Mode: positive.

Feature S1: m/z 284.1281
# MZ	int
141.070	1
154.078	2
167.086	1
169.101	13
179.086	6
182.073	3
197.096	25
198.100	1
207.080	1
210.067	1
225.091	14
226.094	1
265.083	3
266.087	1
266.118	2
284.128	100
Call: The ion is C17H18NO3+. Estimated probability 1.00. Retention 3.1 min.
Assigned peaks: 141.070: C11H9+ (loss of C6H9NO3); 167.086: C13H11+ (loss of C4H7NO3); 169.101: C13H13+ (loss of C4H5NO3); 179.086: C14H11+ (loss of C3H7NO3); 182.073: C13H10O+•; 197.096: C14H13O+ (loss of C3H5NO2); 207.080: C15H11O+ (loss of C2H7NO2); 225.091: C15H13O2+ (loss of C2H5NO); 266.118: C17H16NO2+ (loss of H2O); 284.128: C17H18NO3+ (precursor)

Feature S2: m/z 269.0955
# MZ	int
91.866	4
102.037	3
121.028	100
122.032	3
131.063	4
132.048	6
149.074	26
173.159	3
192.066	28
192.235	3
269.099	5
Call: Ion C12H17N2O3S+, likely [M+H]+ of C12H16N2O3S; structure open. Estimated probability 0.99. Retention 3.2 min.
Assigned peaks: 121.028: C7H5O2+ (loss of C5H12N2OS); 131.063: C5H11N2S+ (loss of C7H6O3); 132.048: C5H10NOS+ (loss of C7H7NO2); 149.074: C5H13N2OS+ (loss of C7H4O2); 192.066: C10H10NO3+ (loss of C2H7NS)
Candidates for C12H16N2O3S [M+H]+, with the chance of each: 0.21 O=C(CCNC(=O)c1ccc(O)cc1)NCCS (in silico); 0.79 other

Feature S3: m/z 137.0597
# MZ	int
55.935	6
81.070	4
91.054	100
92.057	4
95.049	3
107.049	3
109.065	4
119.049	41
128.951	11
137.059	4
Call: Putatively Phenylacetic acid (C8H8O2, [M+H]+): c1ccccc1CC(=O)O. Compound class: Benzene and substituted derivatives. Retention 3.3 min.
Assigned peaks: 81.070: C6H9+ (loss of C2O2); 91.054: C7H7+ benzyl/tropylium; 95.049: C6H7O+ (loss of C2H2O); 107.049: C7H7O+ (loss of CH2O); 109.065: C7H9O+ (loss of CO); 119.049: C8H7O+ (loss of H2O); 137.059: C8H9O2+ (precursor)

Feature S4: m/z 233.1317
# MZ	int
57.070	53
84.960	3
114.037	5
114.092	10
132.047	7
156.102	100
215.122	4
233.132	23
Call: Ion C10H21N2O2S+, likely [M+H]+ of C10H20N2O2S; structure open. Class: Carboxylic acids and derivatives. Estimated probability 0.94. Retention 3.7 min.
Assigned peaks: 57.070: C4H9+ (loss of C6H12N2O2S); 114.037: C5H8NS+ (loss of C5H13NO2); 114.092: C6H12NO+ (loss of C4H9NOS); 132.047: C5H10NOS+ (loss of C5H11NO); 156.102: C8H14NO2+ (loss of C2H7NS); 233.132: C10H21N2O2S+ (precursor)
Candidates for C10H20N2O2S [M+H]+, with the chance of each: 0.15 CCC(C)C(=O)NCCC(=O)NCCS (in silico); 0.85 other

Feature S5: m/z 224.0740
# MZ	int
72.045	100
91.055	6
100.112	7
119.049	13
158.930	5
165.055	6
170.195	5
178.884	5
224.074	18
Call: Best ion formula, uncertain: C11H14NO2S+. Estimated probability 0.68. Retention 3.8 min.
Assigned peaks: 72.045: C3H6NO+ (loss of C8H8OS); 91.055: C7H7+ (loss of C4H7NO2S); 119.049: C8H7O+ (loss of C3H7NOS); 224.074: C11H14NO2S+ (precursor)

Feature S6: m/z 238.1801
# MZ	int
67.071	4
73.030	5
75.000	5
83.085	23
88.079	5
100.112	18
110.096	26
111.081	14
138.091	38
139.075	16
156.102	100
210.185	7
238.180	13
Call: The ion is C14H24NO2+. Estimated probability 0.99. Retention 4.0 min.
Assigned peaks: 83.085: C6H11+ (loss of C8H13NO2); 100.112: C6H14N+ (loss of C8H10O2); 110.096: C7H12N+ (loss of C7H12O2); 111.081: C7H11O+ (loss of C7H13NO); 138.091: C8H12NO+ (loss of C6H12O); 139.075: C8H11O2+ (loss of C6H13N); 156.102: C8H14NO2+ (loss of C6H10); 210.185: C13H24NO+ (loss of CO); 238.180: C14H24NO2+ (precursor)

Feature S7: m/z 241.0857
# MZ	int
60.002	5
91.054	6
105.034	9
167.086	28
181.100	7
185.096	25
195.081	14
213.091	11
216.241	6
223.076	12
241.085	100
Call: The ion is C15H13O3+. Estimated probability 1.00. Retention 4.0 min.
Assigned peaks: 91.054: C7H7+ (loss of C8H6O3); 105.034: C7H5O+ (loss of C8H8O2); 167.086: C13H11+ (loss of C2H2O3); 185.096: C13H13O+ (loss of C2O2); 195.081: C14H11O+ (loss of CH2O2); 213.091: C14H13O2+ (loss of CO); 223.076: C15H11O2+ (loss of H2O); 241.085: C15H13O3+ (precursor)

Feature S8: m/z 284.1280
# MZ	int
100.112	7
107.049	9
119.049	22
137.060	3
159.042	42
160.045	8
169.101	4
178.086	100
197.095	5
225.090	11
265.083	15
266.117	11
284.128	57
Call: The ion is C17H18NO3+. Estimated probability 0.99. Retention 4.2 min.
Assigned peaks: 107.049: C7H7O+ (loss of C10H11NO2); 119.049: C8H7O+ (loss of C9H11NO2); 178.086: C10H12NO2+ (loss of C7H6O); 197.095: C14H13O+ (loss of C3H5NO2); 225.090: C15H13O2+ (loss of C2H5NO); 266.117: C17H16NO2+ (loss of H2O); 284.128: C17H18NO3+ (precursor)

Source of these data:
Species: Marinobacter
Instrument: Q Exactive
Preparation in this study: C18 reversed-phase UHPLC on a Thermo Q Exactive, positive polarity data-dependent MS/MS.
Data set: Bacterial inhibitory zone exp 20190118
MassIVE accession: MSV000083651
